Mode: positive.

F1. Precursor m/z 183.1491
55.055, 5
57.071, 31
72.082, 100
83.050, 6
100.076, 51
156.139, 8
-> Ion formula C10H19N2O+; adduct and structure open. Estimated probability 1.00. It comes off at 2.5 min.
Assigned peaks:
- 156.139 C9H18NO+
- 100.076 C5H10NO+
- 83.050 C5H7O+
- 72.082 C4H10N+
- 57.071 C4H9+
- 55.055 C4H7+

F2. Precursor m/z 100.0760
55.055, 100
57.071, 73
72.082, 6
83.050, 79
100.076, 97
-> Ion formula C5H10NO+; adduct and structure open. Estimated probability 1.00. It comes off at 2.5 min.
Assigned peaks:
- 100.076 C5H10NO+ (precursor)
- 83.050 C5H7O+
- 72.082 C4H10N+
- 57.071 C4H9+
- 55.055 C4H7+

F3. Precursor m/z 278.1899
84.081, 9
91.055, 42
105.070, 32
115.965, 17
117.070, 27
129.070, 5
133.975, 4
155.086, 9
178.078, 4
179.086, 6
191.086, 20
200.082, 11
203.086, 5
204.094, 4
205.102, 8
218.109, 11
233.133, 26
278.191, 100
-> Ion formula C20H24N+; adduct and structure open. Class: Dibenzocycloheptenes. Estimated probability 1.00. It comes off at 2.6 min.
Assigned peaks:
- 278.191 C20H24N+ (precursor)
- 233.133 C18H17+
- 218.109 C17H14+•
- 205.102 C16H13+
- 204.094 C16H12+•
- 191.086 C15H11+
- 179.086 C14H11+
- 178.078 C14H10+•
- 155.086 C12H11+
- 129.070 C10H9+
- 117.070 C9H9+
- 105.070 C8H9+
- 91.055 C7H7+
- 84.081 C5H10N+

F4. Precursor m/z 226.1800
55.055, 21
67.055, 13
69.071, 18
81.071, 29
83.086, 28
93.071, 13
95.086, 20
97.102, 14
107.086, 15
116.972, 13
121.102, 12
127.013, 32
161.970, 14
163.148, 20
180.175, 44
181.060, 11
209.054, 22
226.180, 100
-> Ion formula C13H24NO2+; adduct and structure open. Estimated probability 0.99. It comes off at 2.6 min.
Assigned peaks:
- 226.180 C13H24NO2+ (precursor)
- 180.175 C12H22N+
- 163.148 C12H19+
- 121.102 C9H13+
- 107.086 C8H11+
- 97.102 C7H13+
- 95.086 C7H11+
- 93.071 C7H9+
- 83.086 C6H11+
- 81.071 C6H9+
- 69.071 C5H9+
- 67.055 C5H7+
- 55.055 C4H7+

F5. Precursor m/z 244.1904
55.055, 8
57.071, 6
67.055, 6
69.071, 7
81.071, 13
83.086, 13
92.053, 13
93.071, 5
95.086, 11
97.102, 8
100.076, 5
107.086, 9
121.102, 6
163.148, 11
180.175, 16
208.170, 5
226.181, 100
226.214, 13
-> Ion C13H26NO3+, likely [M+H]+ of C13H25NO3; structure open. Class: Fatty Acyls. Estimated probability 0.97. It comes off at 2.6 min.
Candidates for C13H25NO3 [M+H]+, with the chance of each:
- 13-amino-13-oxotridecanoic acid, NC(=O)CCCCCCCCCCCC(=O)O (in silico) (21%)
- not listed (79%)
Assigned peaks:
- 226.181 C13H24NO2+
- 208.170 C13H22NO+
- 180.175 C12H22N+
- 163.148 C12H19+
- 121.102 C9H13+
- 107.086 C8H11+
- 100.076 C5H10NO+
- 97.102 C7H13+
- 95.086 C7H11+
- 93.071 C7H9+
- 83.086 C6H11+
- 81.071 C6H9+
- 69.071 C5H9+
- 67.055 C5H7+
- 57.071 C4H9+
- 55.055 C4H7+

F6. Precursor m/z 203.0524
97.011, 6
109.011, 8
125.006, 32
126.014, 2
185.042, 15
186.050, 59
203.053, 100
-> [M+H]+, C12H10OS, O=S(c1ccccc1)c1ccccc1, Diphenylsulfoxide [level 2]. It comes off at 2.6 min.
Assigned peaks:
- 203.053 C12H11OS+ (precursor)
- 186.050 C12H10S+•
- 185.042 C12H9S+
- 125.006 C6H5OS+ from *S(=O)c1ccccc1
- 109.011 C6H5S+
- 97.011 C5H5S+

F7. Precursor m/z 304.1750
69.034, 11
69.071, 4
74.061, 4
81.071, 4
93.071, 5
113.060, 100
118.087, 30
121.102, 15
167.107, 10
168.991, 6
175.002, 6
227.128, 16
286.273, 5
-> Ion formula C14H26NO6+; adduct and structure open. Estimated probability 0.99. It comes off at 2.6 min.
Assigned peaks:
- 167.107 C10H15O2+
- 121.102 C9H13+
- 113.060 C6H9O2+
- 93.071 C7H9+
- 81.071 C6H9+
- 69.071 C5H9+
- 69.034 C4H5O+

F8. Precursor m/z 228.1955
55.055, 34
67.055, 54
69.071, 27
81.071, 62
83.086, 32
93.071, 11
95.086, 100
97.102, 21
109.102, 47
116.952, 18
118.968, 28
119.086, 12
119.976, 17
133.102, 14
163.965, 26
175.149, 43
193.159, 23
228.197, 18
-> Ion formula C13H26NO2+; adduct and structure open. Estimated probability 1.00. It comes off at 2.7 min.
Assigned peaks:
- 228.197 C13H26NO2+ (precursor)
- 193.159 C13H21O+
- 175.149 C13H19+
- 133.102 C10H13+
- 119.086 C9H11+
- 109.102 C8H13+
- 97.102 C7H13+
- 95.086 C7H11+
- 93.071 C7H9+
- 83.086 C6H11+
- 81.071 C6H9+
- 69.071 C5H9+
- 67.055 C5H7+
- 55.055 C4H7+

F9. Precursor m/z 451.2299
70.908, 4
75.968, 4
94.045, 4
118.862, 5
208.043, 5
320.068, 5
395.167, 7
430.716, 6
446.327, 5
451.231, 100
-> Not annotated. It comes off at 2.7 min.

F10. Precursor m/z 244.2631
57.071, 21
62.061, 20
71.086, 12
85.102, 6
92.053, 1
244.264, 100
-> Ion C15H34NO+, likely [M+H]+ of C15H33NO; structure open. Estimated probability 0.99. It comes off at 2.7 min.
Candidates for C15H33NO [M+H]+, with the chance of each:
- 2-(tridecan-2-ylamino)ethanol, CCCCCCCCCCCC(C)NCCO (16%)
- not listed (84%)
Assigned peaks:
- 244.264 C15H34NO+ (precursor)
- 85.102 C6H13+
- 71.086 C5H11+
- 62.061 C2H8NO+
- 57.071 C4H9+

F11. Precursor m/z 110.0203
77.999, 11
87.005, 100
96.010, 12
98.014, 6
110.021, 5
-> Unknown. It comes off at 2.7 min.

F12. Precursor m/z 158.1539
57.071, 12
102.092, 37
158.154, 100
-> Ion C9H20NO+, likely [M+H]+ of C9H19NO; structure open. Estimated probability 0.98. It comes off at 2.7 min.
Assigned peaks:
- 158.154 C9H20NO+ (precursor)
- 102.092 C5H12NO+
- 57.071 C4H9+

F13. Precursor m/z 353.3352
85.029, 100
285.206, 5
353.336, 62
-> Not annotated. It comes off at 2.7 min.

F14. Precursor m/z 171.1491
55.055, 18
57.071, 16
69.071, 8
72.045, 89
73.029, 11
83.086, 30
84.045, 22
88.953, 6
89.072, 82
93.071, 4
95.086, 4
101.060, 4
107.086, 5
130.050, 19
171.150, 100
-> Ion C9H19N2O+, likely [M+H]+ of C9H18N2O; structure open. Estimated probability 0.91. It comes off at 2.8 min.
Assigned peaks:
- 171.150 C9H19N2O+ (precursor)
- 107.086 C8H11+
- 95.086 C7H11+
- 93.071 C7H9+
- 89.072 C3H9N2O+
- 84.045 C4H6NO+
- 83.086 C6H11+
- 72.045 C3H6NO+
- 69.071 C5H9+
- 57.071 C4H9+
- 55.055 C4H7+

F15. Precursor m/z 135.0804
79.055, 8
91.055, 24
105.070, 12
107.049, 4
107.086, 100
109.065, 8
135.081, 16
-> Ion C9H11O+, likely [M+H]+ of C9H10O; structure open. Class: Benzene and substituted derivatives. Estimated probability 0.88. It comes off at 2.8 min.
Candidates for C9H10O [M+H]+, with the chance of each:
- 3,4-Dimethylbenzaldehyde, Cc1ccc(C=O)cc1C (15%)
- 2,4-Dimethylbenzaldehyde, Cc1ccc(C=O)c(C)c1 (7%)
- 3,5-Dimethylbenzaldehyde, Cc1cc(C)cc(C=O)c1 (4%)
- not listed (74%)
Assigned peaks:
- 135.081 C9H11O+ (precursor)
- 109.065 C7H9O+
- 107.086 C8H11+
- 107.049 C7H7O+
- 105.070 C8H9+
- 91.055 C7H7+
- 79.055 C6H7+

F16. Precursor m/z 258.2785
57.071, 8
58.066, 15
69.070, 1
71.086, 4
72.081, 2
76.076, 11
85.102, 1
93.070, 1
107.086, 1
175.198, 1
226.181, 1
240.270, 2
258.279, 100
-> Ion C16H36NO+, likely [M+H]+ of C16H35NO; structure open. Estimated probability 0.98. It comes off at 2.8 min.
Assigned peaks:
- 258.279 C16H36NO+ (precursor)
- 240.270 C16H34N+
- 85.102 C6H13+
- 76.076 C3H10NO+
- 72.081 C4H10N+
- 71.086 C5H11+
- 69.070 C5H9+
- 58.066 C3H8N+
- 57.071 C4H9+

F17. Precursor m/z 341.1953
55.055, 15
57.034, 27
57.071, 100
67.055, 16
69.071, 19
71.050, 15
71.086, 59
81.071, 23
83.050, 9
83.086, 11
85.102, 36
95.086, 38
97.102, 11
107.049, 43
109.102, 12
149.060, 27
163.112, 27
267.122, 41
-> Ion formula C18H29O6+; adduct and structure open. Class: Benzene and substituted derivatives. Estimated probability 0.93. It comes off at 2.8 min.
Assigned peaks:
- 163.112 C11H15O+
- 149.060 C9H9O2+
- 109.102 C8H13+
- 107.049 C7H7O+
- 97.102 C7H13+
- 95.086 C7H11+
- 85.102 C6H13+
- 83.086 C6H11+
- 83.050 C5H7O+
- 81.071 C6H9+
- 71.086 C5H11+
- 71.050 C4H7O+
- 69.071 C5H9+
- 67.055 C5H7+
- 57.071 C4H9+
- 57.034 C3H5O+
- 55.055 C4H7+

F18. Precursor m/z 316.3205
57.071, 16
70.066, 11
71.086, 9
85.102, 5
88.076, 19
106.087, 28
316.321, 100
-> Ion formula C19H42NO2+; adduct and structure open. Estimated probability 1.00. It comes off at 2.8 min.
Assigned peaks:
- 316.321 C19H42NO2+ (precursor)
- 85.102 C6H13+
- 71.086 C5H11+
- 57.071 C4H9+

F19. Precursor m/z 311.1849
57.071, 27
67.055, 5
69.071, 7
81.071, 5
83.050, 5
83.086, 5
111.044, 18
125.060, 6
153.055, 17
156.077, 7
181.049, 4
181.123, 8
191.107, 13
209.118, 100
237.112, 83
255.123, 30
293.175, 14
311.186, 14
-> Ion formula C17H27O5+; adduct and structure open. Estimated probability 0.99. It comes off at 2.8 min.
Assigned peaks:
- 311.186 C17H27O5+ (precursor)
- 293.175 C17H25O4+
- 255.123 C13H19O5+
- 237.112 C13H17O4+
- 209.118 C12H17O3+
- 191.107 C12H15O2+
- 181.123 C11H17O2+
- 153.055 C8H9O3+
- 125.060 C7H9O2+
- 111.044 C6H7O2+
- 83.086 C6H11+
- 83.050 C5H7O+
- 81.071 C6H9+
- 69.071 C5H9+
- 67.055 C5H7+
- 57.071 C4H9+

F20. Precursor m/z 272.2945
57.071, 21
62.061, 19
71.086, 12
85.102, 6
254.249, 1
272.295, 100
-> Ion C17H38NO+, likely [M+H]+ of C17H37NO; structure open. Estimated probability 0.99. It comes off at 2.8 min.
Candidates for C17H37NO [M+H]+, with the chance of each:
- CCCCCCCCCCCCCC(C)NCCO (in silico) (12%)
- 2-pentadecoxyethanamine, CCCCCCCCCCCCCCCOCCN (10%)
- not listed (78%)
Assigned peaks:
- 272.295 C17H38NO+ (precursor)
- 85.102 C6H13+
- 71.086 C5H11+
- 62.061 C2H8NO+
- 57.071 C4H9+

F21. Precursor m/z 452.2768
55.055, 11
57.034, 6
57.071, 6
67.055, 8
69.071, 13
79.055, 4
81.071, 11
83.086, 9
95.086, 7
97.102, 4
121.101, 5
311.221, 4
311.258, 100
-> lysophosphatidylethanolamine; LPE 16:1; C21H42NO7P; [M+H]+. It comes off at 2.8 min.
Assigned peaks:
- 121.101 C9H13+
- 97.102 C7H13+
- 95.086 C7H11+
- 83.086 C6H11+
- 81.071 C6H9+
- 79.055 C6H7+
- 69.071 C5H9+
- 67.055 C5H7+
- 57.071 C4H9+
- 57.034 C3H5O+
- 55.055 C4H7+

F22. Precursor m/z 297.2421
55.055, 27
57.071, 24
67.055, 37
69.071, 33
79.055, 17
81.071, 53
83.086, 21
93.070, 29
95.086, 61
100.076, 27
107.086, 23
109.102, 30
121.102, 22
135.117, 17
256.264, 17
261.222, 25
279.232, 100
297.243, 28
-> Ion formula C18H33O3+; adduct and structure open. Estimated probability 1.00. It comes off at 2.8 min.
Assigned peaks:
- 297.243 C18H33O3+ (precursor)
- 279.232 C18H31O2+
- 261.222 C18H29O+
- 135.117 C10H15+
- 121.102 C9H13+
- 109.102 C8H13+
- 107.086 C8H11+
- 95.086 C7H11+
- 93.070 C7H9+
- 83.086 C6H11+
- 81.071 C6H9+
- 79.055 C6H7+
- 69.071 C5H9+
- 67.055 C5H7+
- 57.071 C4H9+
- 55.055 C4H7+

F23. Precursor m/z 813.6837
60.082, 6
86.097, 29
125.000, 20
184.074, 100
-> Fragments are those of a sphingomyelin. Mass fits SM 42:2;O2, C47H93N2O6P, as [M+H]+. It comes off at 2.9 min.
Assigned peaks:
- 184.074 C5H15NO4P+
- 125.000 C2H6O4P+
- 86.097 C5H12N+
- 60.082 C3H10N+

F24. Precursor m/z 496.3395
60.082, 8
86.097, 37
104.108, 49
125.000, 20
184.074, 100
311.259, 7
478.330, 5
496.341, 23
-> Lipid: LPC 16:0 (C24H50NO7P, [M+H]+). It comes off at 2.9 min.
Assigned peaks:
- 496.341 C24H51NO7P+ (precursor)
- 478.330 C24H49NO6P+
- 311.259 C19H35O3+
- 184.074 C5H15NO4P+
- 125.000 C2H6O4P+
- 104.108 C5H14NO+
- 86.097 C5H12N+
- 60.082 C3H10N+

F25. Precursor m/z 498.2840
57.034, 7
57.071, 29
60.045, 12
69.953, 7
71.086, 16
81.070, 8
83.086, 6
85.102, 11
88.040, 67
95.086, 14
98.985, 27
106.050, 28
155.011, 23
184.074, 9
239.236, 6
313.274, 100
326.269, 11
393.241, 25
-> [M+H]+ of LPS 16:0, C22H44NO9P. Estimated probability 0.92. It comes off at 2.9 min.
Assigned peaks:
- 393.241 C19H38O6P+
- 313.274 C19H37O3+
- 184.074 C5H15NO4P+
- 155.011 C3H8O5P+
- 106.050 C3H8NO3+
- 98.985 H4O4P+
- 95.086 C7H11+
- 88.040 C3H6NO2+
- 85.102 C6H13+
- 83.086 C6H11+
- 81.070 C6H9+
- 71.086 C5H11+
- 60.045 C2H6NO+
- 57.071 C4H9+
- 57.034 C3H5O+

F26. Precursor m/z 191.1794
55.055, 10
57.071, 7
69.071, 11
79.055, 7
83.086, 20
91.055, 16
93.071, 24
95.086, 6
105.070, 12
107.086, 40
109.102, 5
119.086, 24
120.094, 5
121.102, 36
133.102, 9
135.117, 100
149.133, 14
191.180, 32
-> Ion formula C14H23+; adduct and structure open. Estimated probability 1.00. It comes off at 2.9 min.
Assigned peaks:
- 191.180 C14H23+ (precursor)
- 149.133 C11H17+
- 135.117 C10H15+
- 133.102 C10H13+
- 121.102 C9H13+
- 119.086 C9H11+
- 109.102 C8H13+
- 107.086 C8H11+
- 105.070 C8H9+
- 95.086 C7H11+
- 93.071 C7H9+
- 91.055 C7H7+
- 83.086 C6H11+
- 79.055 C6H7+
- 69.071 C5H9+
- 57.071 C4H9+
- 55.055 C4H7+

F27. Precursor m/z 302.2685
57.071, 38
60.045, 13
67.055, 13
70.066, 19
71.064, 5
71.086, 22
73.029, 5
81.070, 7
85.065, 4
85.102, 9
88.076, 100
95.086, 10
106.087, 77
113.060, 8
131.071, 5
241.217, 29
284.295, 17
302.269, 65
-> Level 3: related to the [M+H]+ ion of Lauryl diethanolamide, CCCCCCCCCCCC(=O)N(CCO)CCO, with +CH2 (+14.0157 Da). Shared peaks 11, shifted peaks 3. That gives C17H35NO3 ([M+H]+). Suggests one more CH2 (methylated form or homolog). The formula is firmer than the structure. It comes off at 2.9 min.
Assigned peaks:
- 302.269 C17H36NO3+ (precursor)
- 241.217 C15H29O2+
- 106.087 C4H12NO2+
- 95.086 C7H11+
- 88.076 C4H10NO+
- 85.102 C6H13+
- 81.070 C6H9+
- 73.029 C3H5O2+
- 71.086 C5H11+
- 70.066 C4H8N+
- 67.055 C5H7+
- 60.045 C2H6NO+
- 57.071 C4H9+

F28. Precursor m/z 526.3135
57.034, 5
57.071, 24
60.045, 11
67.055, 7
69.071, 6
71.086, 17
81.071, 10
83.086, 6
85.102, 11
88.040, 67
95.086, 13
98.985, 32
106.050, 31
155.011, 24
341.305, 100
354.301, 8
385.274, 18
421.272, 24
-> [M+H]+ of LPS 18:0, C24H48NO9P. Estimated probability 0.95. It comes off at 2.9 min.
Assigned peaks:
- 421.272 C21H42O6P+
- 385.274 C18H42O6P+
- 354.301 C21H40NO3+
- 341.305 C21H41O3+
- 155.011 C3H8O5P+
- 106.050 C3H8NO3+
- 98.985 H4O4P+
- 95.086 C7H11+
- 88.040 C3H6NO2+
- 85.102 C6H13+
- 83.086 C6H11+
- 81.071 C6H9+
- 71.086 C5H11+
- 69.071 C5H9+
- 67.055 C5H7+
- 60.045 C2H6NO+
- 57.071 C4H9+
- 57.034 C3H5O+

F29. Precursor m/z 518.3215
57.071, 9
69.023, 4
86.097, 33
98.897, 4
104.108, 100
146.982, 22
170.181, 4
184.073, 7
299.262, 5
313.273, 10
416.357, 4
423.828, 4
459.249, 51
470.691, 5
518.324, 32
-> LPC 16:0, C24H50NO7P, [M+Na]+ (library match). It comes off at 2.9 min.
Assigned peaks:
- 518.324 C24H50NNaO7P+ (precursor)
- 459.249 C21H41NaO7P+
- 146.982 C2H5NaO4P+
- 104.108 C5H14NO+
- 86.097 C5H12N+

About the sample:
MS platform: Q Exactive Plus
Run type: blank
Method: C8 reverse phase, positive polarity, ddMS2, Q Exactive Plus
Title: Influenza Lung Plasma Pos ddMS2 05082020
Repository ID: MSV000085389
